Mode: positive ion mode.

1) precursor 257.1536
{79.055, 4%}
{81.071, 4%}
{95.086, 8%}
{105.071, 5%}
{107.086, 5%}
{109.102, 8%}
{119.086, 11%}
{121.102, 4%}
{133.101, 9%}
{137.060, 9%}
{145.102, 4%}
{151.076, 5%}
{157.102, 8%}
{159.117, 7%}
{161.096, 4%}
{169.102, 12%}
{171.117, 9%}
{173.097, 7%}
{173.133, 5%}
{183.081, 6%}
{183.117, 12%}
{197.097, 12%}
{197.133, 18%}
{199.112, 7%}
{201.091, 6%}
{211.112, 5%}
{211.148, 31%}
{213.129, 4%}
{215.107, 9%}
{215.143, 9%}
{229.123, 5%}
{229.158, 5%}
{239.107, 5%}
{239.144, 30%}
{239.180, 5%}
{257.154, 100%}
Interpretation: Composition C17H21O2+; not identified further. Confidence 0.99. Observed at 617 s.
Peak formulas, by exact mass: 79.055: C6H7+ (C11H14O2 lost); 81.071: C6H9+ (C11H12O2 lost); 95.086: C7H11+ (C10H10O2 lost); 105.071: C8H9+ (C9H12O2 lost); 107.086: C8H11+ (C9H10O2 lost); 109.102: C8H13+ (C9H8O2 lost); 119.086: C9H11+ (C8H10O2 lost); 121.102: C9H13+ (C8H8O2 lost); 133.101: C10H13+ (C7H8O2 lost); 137.060: C8H9O2+ (C9H12 lost); 145.102: C11H13+ (C6H8O2 lost); 151.076: C9H11O2+ (C8H10 lost); 159.117: C12H15+ (C5H6O2 lost); 161.096: C11H13O+ (C6H8O lost); 169.102: C13H13+ (C4H8O2 lost); 171.117: C13H15+ (C4H6O2 lost); 173.133: C13H17+ (C4H4O2 lost); 183.081: C13H11O+ (C4H10O lost); 183.117: C14H15+ (C3H6O2 lost); 197.097: C14H13O+ (C3H8O lost); 197.133: C15H17+ (C2H4O2 lost); 199.112: C14H15O+ (C3H6O lost); 201.091: C13H13O2+ (C4H8 lost); 211.112: C15H15O+ (C2H6O lost); 211.148: C16H19+ (CH2O2 lost); 213.129: C15H17O+ (C2H4O lost); 215.107: C14H15O2+ (C3H6 lost); 215.143: C15H19O+ (C2H2O lost); 229.123: C15H17O2+ (C2H4 lost); 239.144: C17H19O+ (H2O lost); 257.154: C17H21O2+ (precursor)

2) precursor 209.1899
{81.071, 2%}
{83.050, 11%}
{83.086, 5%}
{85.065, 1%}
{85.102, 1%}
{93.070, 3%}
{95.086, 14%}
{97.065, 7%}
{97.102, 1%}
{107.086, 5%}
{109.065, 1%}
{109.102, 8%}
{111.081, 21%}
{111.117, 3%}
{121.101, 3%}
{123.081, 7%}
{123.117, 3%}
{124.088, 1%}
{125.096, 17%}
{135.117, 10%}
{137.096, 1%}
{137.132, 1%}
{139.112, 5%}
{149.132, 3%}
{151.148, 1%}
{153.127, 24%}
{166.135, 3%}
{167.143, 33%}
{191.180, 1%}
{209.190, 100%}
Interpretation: Composition C14H25O+; not identified further. Confidence 1.00. Observed at 626 s.
Peak formulas, by exact mass: 81.071: C6H9+ (C8H16O lost); 83.050: C5H7O+ (C9H18 lost); 83.086: C6H11+ (C8H14O lost); 93.070: C7H9+ (C7H16O lost); 95.086: C7H11+ (C7H14O lost); 97.065: C6H9O+ (C8H16 lost); 107.086: C8H11+ (C6H14O lost); 109.102: C8H13+ (C6H12O lost); 111.081: C7H11O+ (C7H14 lost); 111.117: C8H15+ (C6H10O lost); 121.101: C9H13+ (C5H12O lost); 123.081: C8H11O+ (C6H14 lost); 123.117: C9H15+ (C5H10O lost); 125.096: C8H13O+ (C6H12 lost); 135.117: C10H15+ (C4H10O lost); 139.112: C9H15O+ (C5H10 lost); 149.132: C11H17+ (C3H8O lost); 151.148: C11H19+ (C3H6O lost); 153.127: C10H17O+ (C4H8 lost); 167.143: C11H19O+ (C3H6 lost); 209.190: C14H25O+ (precursor)

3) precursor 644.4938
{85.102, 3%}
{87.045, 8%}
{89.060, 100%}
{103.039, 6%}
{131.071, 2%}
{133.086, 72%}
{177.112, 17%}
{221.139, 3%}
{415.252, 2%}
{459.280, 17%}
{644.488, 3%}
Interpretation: Level 3: related to the [M+NH4]+ ion of Polidocanol, CCCCCCCCCCCCOCCOCCOCCOCCOCCOCCOCCOCCOCCO, with +C2H4O (+44.0262 Da). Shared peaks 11, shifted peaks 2. Formula C32H66O11, [M+NH4]+. The scaffold is a hypothesis. Observed at 632 s.
Peak formulas, by exact mass: 85.102: C6H13+; 87.045: C4H7O2+; 89.060: C4H9O2+; 131.071: C6H11O3+; 133.086: C6H13O3+; 177.112: C8H17O4+; 221.139: C10H21O5+; 459.280: C20H43O11+ (C12H27N lost)

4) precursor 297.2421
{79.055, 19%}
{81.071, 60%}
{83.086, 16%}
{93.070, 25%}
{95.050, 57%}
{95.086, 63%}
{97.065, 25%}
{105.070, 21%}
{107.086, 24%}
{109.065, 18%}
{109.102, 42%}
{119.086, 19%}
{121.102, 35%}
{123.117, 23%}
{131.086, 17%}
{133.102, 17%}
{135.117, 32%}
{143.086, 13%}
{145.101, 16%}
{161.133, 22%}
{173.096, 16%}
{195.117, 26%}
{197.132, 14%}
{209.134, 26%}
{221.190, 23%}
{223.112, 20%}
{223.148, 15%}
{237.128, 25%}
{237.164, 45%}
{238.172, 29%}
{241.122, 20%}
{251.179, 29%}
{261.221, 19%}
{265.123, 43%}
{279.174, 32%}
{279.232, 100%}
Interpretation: Composition C18H33O3+; not identified further. Confidence 0.99. Observed at 632 s.
Peak formulas, by exact mass: 79.055: C6H7+; 81.071: C6H9+; 83.086: C6H11+; 93.070: C7H9+; 95.050: C6H7O+; 95.086: C7H11+; 97.065: C6H9O+; 105.070: C8H9+ (C10H24O3 lost); 107.086: C8H11+ (C10H22O3 lost); 109.065: C7H9O+ (C11H24O2 lost); 109.102: C8H13+ (C10H20O3 lost); 119.086: C9H11+ (C9H22O3 lost); 121.102: C9H13+ (C9H20O3 lost); 123.117: C9H15+ (C9H18O3 lost); 131.086: C10H11+ (C8H22O3 lost); 133.102: C10H13+ (C8H20O3 lost); 135.117: C10H15+ (C8H18O3 lost); 143.086: C11H11+ (C7H22O3 lost); 145.101: C11H13+ (C7H20O3 lost); 161.133: C12H17+ (C6H16O3 lost); 221.190: C15H25O+ (C3H8O2 lost); 261.221: C18H29O+ (2 H2O lost); 279.232: C18H31O2+ (H2O lost)

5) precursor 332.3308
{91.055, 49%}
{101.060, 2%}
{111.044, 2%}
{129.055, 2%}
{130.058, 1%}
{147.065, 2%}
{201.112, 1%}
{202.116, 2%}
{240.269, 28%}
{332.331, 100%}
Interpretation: Benzyl-dimethyl-tetradecylammonium, CCCCCCCCCCCCCC[N+](C)(C)Cc1ccccc1 or a close isomer (C23H42N, [M]+). Confidence 0.96. Observed at 627 s.
Possible structures for C23H42N [M]+ (probability): Benzyl-dimethyl-tetradecylammonium, CCCCCCCCCCCCCC[N+](C)(C)Cc1ccccc1 (96%); none of these (4%)
Peak formulas, by exact mass: 91.055: C7H7+; 240.269: C16H34N+ (C7H8 lost); 332.331: C23H42N+ (precursor)

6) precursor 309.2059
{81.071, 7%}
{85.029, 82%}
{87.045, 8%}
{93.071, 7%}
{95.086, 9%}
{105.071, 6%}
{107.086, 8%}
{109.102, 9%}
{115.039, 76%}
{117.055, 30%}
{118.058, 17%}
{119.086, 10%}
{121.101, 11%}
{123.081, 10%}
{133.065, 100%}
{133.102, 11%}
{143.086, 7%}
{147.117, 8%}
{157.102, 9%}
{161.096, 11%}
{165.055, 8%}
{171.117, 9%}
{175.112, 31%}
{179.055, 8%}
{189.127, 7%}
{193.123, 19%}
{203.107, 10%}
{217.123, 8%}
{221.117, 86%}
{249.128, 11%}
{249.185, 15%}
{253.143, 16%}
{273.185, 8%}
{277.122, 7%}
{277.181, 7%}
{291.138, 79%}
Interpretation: Composition C18H29O4+; not identified further. Confidence 1.00. Observed at 617 s.
Peak formulas, by exact mass: 81.071: C6H9+; 85.029: C4H5O2+; 87.045: C4H7O2+; 93.071: C7H9+; 95.086: C7H11+; 105.071: C8H9+; 107.086: C8H11+; 109.102: C8H13+; 115.039: C5H7O3+ (C13H22O lost); 117.055: C5H9O3+ (C13H20O lost); 119.086: C9H11+ (C9H18O4 lost); 121.101: C9H13+ (C9H16O4 lost); 123.081: C8H11O+ (C10H18O3 lost); 133.065: C9H9O+ (C9H20O3 lost); 133.102: C10H13+ (C8H16O4 lost); 143.086: C11H11+ (C7H18O4 lost); 147.117: C11H15+ (C7H14O4 lost); 161.096: C11H13O+ (C7H16O3 lost); 165.055: C9H9O3+ (C9H20O lost); 175.112: C12H15O+ (C6H14O3 lost); 189.127: C13H17O+ (C5H12O3 lost); 193.123: C12H17O2+ (C6H12O2 lost); 221.117: C13H17O3+ (C5H12O lost); 249.185: C16H25O2+ (C2H4O2 lost); 273.185: C18H25O2+ (2 H2O lost); 277.181: C17H25O3+ (CH4O lost)

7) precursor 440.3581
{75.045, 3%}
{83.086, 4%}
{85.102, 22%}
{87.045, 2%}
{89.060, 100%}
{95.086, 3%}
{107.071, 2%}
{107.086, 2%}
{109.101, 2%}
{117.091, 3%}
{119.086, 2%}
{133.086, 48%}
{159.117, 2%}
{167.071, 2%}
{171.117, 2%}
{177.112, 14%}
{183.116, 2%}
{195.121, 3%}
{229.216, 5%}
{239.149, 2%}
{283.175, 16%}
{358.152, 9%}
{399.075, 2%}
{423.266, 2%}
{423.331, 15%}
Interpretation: Likely formula C22H46O7 ([M+NH4]+, ion C22H50NO7+). Confidence 0.97. Observed at 619 s.
Possible structures for C22H46O7 [M+NH4]+ (probability): CCCCCCCCCCOCCOCCOCCOCCOCCOCCO (44%); CC(C)CCCCCCCOCCOCCOCCOCCOCCOCCO (5%); none of these (51%)
Peak formulas, by exact mass: 85.102: C6H13+; 89.060: C4H9O2+; 133.086: C6H13O3+; 177.112: C8H17O4+; 229.216: C14H29O2+; 283.175: C12H27O7+ (C10H23N lost)

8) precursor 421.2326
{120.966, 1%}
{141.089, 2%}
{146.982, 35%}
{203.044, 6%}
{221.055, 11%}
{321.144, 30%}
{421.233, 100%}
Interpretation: Likely formula C18H39O7P ([M+Na]+, ion C18H39NaO7P+). Likely class: Organic phosphoric acids and derivatives. Confidence 1.00. Observed at 625 s.
Possible structures for C18H39O7P [M+Na]+ (probability): Tri(butoxyethyl)phosphate, CCCCOCCOP(=O)(OCCOCCCC)OCCOCCCC (17%); none of these (83%)
Peak formulas, by exact mass: 141.089: C6H14NaO2+; 146.982: C2H5NaO4P+; 203.044: C6H13NaO4P+; 221.055: C6H15NaO5P+; 321.144: C12H27NaO6P+ (C6H12O lost); 421.233: C18H39NaO7P+ (precursor)

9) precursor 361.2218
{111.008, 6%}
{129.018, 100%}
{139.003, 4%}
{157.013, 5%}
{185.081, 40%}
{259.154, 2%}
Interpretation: Tributyl citrate, C18H32O7, [M+H]+, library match (level 2). SMILES CCCCOC(=O)CC(O)(CC(=O)OCCCC)C(=O)OCCCC. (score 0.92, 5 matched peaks). Observed at 631 s.
Peak formulas, by exact mass: 111.008: C5H3O3+; 129.018: C5H5O4+; 157.013: C6H5O5+; 185.081: C9H13O4+ (C9H20O3 lost)

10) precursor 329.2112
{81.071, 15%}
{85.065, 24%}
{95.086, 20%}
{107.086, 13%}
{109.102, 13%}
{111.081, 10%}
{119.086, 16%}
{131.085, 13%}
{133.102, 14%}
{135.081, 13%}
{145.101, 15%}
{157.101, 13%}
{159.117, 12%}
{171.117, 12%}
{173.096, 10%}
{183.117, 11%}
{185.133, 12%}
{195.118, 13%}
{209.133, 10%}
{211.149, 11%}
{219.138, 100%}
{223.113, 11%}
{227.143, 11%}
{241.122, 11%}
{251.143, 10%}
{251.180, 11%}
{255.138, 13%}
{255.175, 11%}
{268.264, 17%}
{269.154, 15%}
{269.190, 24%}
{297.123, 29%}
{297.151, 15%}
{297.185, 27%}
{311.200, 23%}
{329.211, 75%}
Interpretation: Composition C21H29O3+; not identified further. Confidence 1.00. Observed at 629 s.
Peak formulas, by exact mass: 81.071: C6H9+; 85.065: C5H9O+; 95.086: C7H11+; 107.086: C8H11+; 109.102: C8H13+; 111.081: C7H11O+; 119.086: C9H11+; 131.085: C10H11+ (C11H18O3 lost); 133.102: C10H13+ (C11H16O3 lost); 135.081: C9H11O+ (C12H18O2 lost); 145.101: C11H13+ (C10H16O3 lost); 159.117: C12H15+ (C9H14O3 lost); 171.117: C13H15+ (C8H14O3 lost); 183.117: C14H15+ (C7H14O3 lost); 185.133: C14H17+ (C7H12O3 lost); 195.118: C15H15+ (C6H14O3 lost); 209.133: C16H17+ (C5H12O3 lost); 211.149: C16H19+ (C5H10O3 lost); 219.138: C14H19O2+ (C7H10O lost); 227.143: C16H19O+ (C5H10O2 lost); 241.122: C16H17O2+ (C5H12O lost); 251.143: C18H19O+ (C3H10O2 lost); 251.180: C19H23+ (C2H6O3 lost); 255.138: C17H19O2+ (C4H10O lost); 255.175: C18H23O+ (C3H6O2 lost); 269.154: C18H21O2+ (C3H8O lost); 269.190: C19H25O+ (C2H4O2 lost); 297.185: C20H25O2+ (CH4O lost); 329.211: C21H29O3+ (precursor)

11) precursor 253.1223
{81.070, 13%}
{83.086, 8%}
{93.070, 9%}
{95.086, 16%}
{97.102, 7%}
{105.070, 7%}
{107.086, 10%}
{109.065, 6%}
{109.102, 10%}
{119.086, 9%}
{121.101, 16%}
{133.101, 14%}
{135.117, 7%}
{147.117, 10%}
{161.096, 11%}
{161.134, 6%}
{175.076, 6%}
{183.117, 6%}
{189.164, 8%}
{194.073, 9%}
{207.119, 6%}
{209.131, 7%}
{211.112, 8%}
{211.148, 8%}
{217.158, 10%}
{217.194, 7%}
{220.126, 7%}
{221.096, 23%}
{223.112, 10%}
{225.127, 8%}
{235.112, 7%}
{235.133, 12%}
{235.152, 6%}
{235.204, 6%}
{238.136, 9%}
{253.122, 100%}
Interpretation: Composition C17H17O2+; not identified further. Confidence 0.98. Observed at 620 s.
Peak formulas, by exact mass: 81.070: C6H9+ (C11H8O2 lost); 83.086: C6H11+ (C11H6O2 lost); 93.070: C7H9+ (C10H8O2 lost); 95.086: C7H11+ (C10H6O2 lost); 105.070: C8H9+ (C9H8O2 lost); 107.086: C8H11+ (C9H6O2 lost); 109.065: C7H9O+ (C10H8O lost); 119.086: C9H11+ (C8H6O2 lost); 121.101: C9H13+ (C8H4O2 lost); 133.101: C10H13+ (C7H4O2 lost); 161.096: C11H13O+ (C6H4O lost); 175.076: C11H11O2+ (C6H6 lost); 183.117: C14H15+ (C3H2O2 lost); 194.073: C14H10O+•; 211.112: C15H15O+ (C2H2O lost); 221.096: C16H13O+ (CH4O lost); 223.112: C16H15O+ (CH2O lost); 235.112: C17H15O+ (H2O lost); 253.122: C17H17O2+ (precursor)

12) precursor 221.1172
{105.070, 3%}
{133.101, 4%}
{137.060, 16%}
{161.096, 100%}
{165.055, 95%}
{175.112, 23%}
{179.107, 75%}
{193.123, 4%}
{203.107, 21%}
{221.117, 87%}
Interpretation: Composition C13H17O3+; not identified further. Confidence 1.00. Observed at 621 s.
Peak formulas, by exact mass: 133.101: C10H13+ (C3H4O3 lost); 137.060: C8H9O2+ (C5H8O lost); 161.096: C11H13O+ (C2H4O2 lost); 165.055: C9H9O3+ (C4H8 lost); 175.112: C12H15O+ (CH2O2 lost); 179.107: C11H15O2+ (C2H2O lost); 193.123: C12H17O2+ (CO lost); 203.107: C13H15O2+ (H2O lost); 221.117: C13H17O3+ (precursor)

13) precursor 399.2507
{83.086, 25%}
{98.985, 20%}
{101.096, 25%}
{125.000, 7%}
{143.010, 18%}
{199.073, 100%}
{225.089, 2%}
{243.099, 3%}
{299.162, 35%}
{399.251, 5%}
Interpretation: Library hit: Tri(butoxyethyl)phosphate; C18H39O7P; [M+H]+; O(CCCC)CCOP(=O)(OCCOCCCC)OCCOCCCC. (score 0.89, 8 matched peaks). Observed at 624 s.
Peak formulas, by exact mass: 83.086: C6H11+; 98.985: H4O4P+; 101.096: C6H13O+ (piece *CCOCCCC); 125.000: C2H6O4P+; 143.010: C2H8O5P+; 199.073: C6H16O5P+; 225.089: C8H18O5P+ (C10H22O2 lost); 243.099: C8H20O6P+ (C10H20O lost); 299.162: C12H28O6P+ (piece *OP(=O)(OCCOCCCC)OCCOCCCC); 399.251: C18H40O7P+ (precursor)

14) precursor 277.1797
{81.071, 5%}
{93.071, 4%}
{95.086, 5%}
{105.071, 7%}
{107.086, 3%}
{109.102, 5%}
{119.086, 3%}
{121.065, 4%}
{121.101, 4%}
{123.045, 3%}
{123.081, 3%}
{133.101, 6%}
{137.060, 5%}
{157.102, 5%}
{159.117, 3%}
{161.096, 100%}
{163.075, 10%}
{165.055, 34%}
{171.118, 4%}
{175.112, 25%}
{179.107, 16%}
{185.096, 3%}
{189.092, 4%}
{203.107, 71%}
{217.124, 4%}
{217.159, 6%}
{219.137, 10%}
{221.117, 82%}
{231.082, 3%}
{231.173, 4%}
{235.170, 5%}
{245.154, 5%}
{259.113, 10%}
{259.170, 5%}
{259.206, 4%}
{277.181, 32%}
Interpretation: Composition C17H25O3+; not identified further. Confidence 1.00. Observed at 621 s.
Peak formulas, by exact mass: 81.071: C6H9+ (C11H16O3 lost); 93.071: C7H9+ (C10H16O3 lost); 95.086: C7H11+ (C10H14O3 lost); 105.071: C8H9+ (C9H16O3 lost); 109.102: C8H13+ (C9H12O3 lost); 133.101: C10H13+ (C7H12O3 lost); 137.060: C8H9O2+ (C9H16O lost); 161.096: C11H13O+ (C6H12O2 lost); 163.075: C10H11O2+ (C7H14O lost); 165.055: C9H9O3+ (C8H16 lost); 175.112: C12H15O+ (C5H10O2 lost); 179.107: C11H15O2+ (C6H10O lost); 189.092: C12H13O2+ (C5H12O lost); 203.107: C13H15O2+ (C4H10O lost); 217.124: C14H17O2+ (C3H8O lost); 217.159: C15H21O+ (C2H4O2 lost); 221.117: C13H17O3+ (C4H8 lost); 235.170: C15H23O2+ (C2H2O lost); 245.154: C16H21O2+ (CH4O lost); 259.170: C17H23O2+ (H2O lost); 277.181: C17H25O3+ (precursor)

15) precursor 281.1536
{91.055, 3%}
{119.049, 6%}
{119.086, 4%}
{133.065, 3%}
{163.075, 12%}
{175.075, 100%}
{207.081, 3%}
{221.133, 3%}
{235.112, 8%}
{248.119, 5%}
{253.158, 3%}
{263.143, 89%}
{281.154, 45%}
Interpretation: Likely formula C19H20O2 ([M+H]+, ion C19H21O2+). Confidence 0.83. Observed at 617 s.
Peak formulas, by exact mass: 119.049: C8H7O+ (C11H14O lost); 163.075: C10H11O2+ (C9H10 lost); 175.075: C11H11O2+ (C8H10 lost); 235.112: C17H15O+ (C2H6O lost); 263.143: C19H19O+ (H2O lost); 281.154: C19H21O2+ (precursor)

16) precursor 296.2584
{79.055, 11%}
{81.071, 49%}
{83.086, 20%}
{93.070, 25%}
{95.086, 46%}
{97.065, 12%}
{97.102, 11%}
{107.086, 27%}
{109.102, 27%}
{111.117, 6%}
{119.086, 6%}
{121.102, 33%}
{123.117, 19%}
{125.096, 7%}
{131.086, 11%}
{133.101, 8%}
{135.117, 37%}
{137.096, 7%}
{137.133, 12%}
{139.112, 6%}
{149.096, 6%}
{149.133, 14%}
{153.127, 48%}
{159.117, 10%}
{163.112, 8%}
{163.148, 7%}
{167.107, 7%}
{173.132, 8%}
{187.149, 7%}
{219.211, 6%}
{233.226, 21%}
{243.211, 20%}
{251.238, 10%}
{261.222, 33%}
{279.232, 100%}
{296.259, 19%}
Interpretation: Composition C18H34NO2+; not identified further. Confidence 1.00. Observed at 618 s.
Peak formulas, by exact mass: 79.055: C6H7+; 81.071: C6H9+; 83.086: C6H11+; 93.070: C7H9+; 95.086: C7H11+; 97.065: C6H9O+ (C12H25NO lost); 97.102: C7H13+ (C11H21NO2 lost); 107.086: C8H11+ (C10H23NO2 lost); 109.102: C8H13+ (C10H21NO2 lost); 111.117: C8H15+ (C10H19NO2 lost); 119.086: C9H11+ (C9H23NO2 lost); 121.102: C9H13+ (C9H21NO2 lost); 123.117: C9H15+ (C9H19NO2 lost); 125.096: C8H13O+ (C10H21NO lost); 131.086: C10H11+ (C8H23NO2 lost); 133.101: C10H13+ (C8H21NO2 lost); 135.117: C10H15+ (C8H19NO2 lost); 137.096: C9H13O+ (C9H21NO lost); 137.133: C10H17+ (C8H17NO2 lost); 139.112: C9H15O+ (C9H19NO lost); 149.096: C10H13O+ (C8H21NO lost); 149.133: C11H17+ (C7H17NO2 lost); 153.127: C10H17O+ (C8H17NO lost); 159.117: C12H15+ (C6H19NO2 lost); 163.148: C12H19+ (C6H15NO2 lost); 167.107: C10H15O2+ (C8H19N lost); 219.211: C16H27+ (C2H7NO2 lost); 233.226: C17H29+ (CH5NO2 lost); 243.211: C18H27+ (2 H2O + NH3 lost); 251.238: C17H31O+ (CH3NO lost); 261.222: C18H29O+ (H2O + NH3 lost); 279.232: C18H31O2+ (NH3 lost); 296.259: C18H34NO2+ (precursor)

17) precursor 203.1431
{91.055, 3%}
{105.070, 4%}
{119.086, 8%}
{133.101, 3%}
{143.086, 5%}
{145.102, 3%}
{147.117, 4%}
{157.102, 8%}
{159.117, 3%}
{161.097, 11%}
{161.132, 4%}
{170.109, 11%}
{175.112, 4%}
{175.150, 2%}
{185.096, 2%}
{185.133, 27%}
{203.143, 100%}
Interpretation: Composition C14H19O+; not identified further. Confidence 1.00. Observed at 623 s.
Peak formulas, by exact mass: 91.055: C7H7+ (C7H12O lost); 105.070: C8H9+ (C6H10O lost); 119.086: C9H11+ (C5H8O lost); 133.101: C10H13+ (C4H6O lost); 143.086: C11H11+ (C3H8O lost); 145.102: C11H13+ (C3H6O lost); 147.117: C11H15+ (C3H4O lost); 159.117: C12H15+ (C2H4O lost); 161.097: C11H13O+ (C3H6 lost); 161.132: C12H17+ (C2H2O lost); 170.109: C13H14+•; 175.112: C12H15O+ (C2H4 lost); 185.133: C14H17+ (H2O lost); 203.143: C14H19O+ (precursor)

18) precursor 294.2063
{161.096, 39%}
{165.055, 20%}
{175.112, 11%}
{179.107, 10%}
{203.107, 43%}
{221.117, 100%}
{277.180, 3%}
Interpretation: Composition C17H28NO3+; not identified further. Likely class: Benzene and substituted derivatives. Confidence 1.00. Observed at 621 s.
Peak formulas, by exact mass: 161.096: C11H13O+ (C6H15NO2 lost); 165.055: C9H9O3+ (C8H19N lost); 175.112: C12H15O+ (C5H13NO2 lost); 179.107: C11H15O2+ (C6H13NO lost); 221.117: C13H17O3+ (C4H11N lost)

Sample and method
Source given for the study: environmental samples
Instrument: Q Exactive
Preparation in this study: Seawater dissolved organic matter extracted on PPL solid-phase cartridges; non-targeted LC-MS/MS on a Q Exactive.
Extract: PPL solid-phase extraction
Setting: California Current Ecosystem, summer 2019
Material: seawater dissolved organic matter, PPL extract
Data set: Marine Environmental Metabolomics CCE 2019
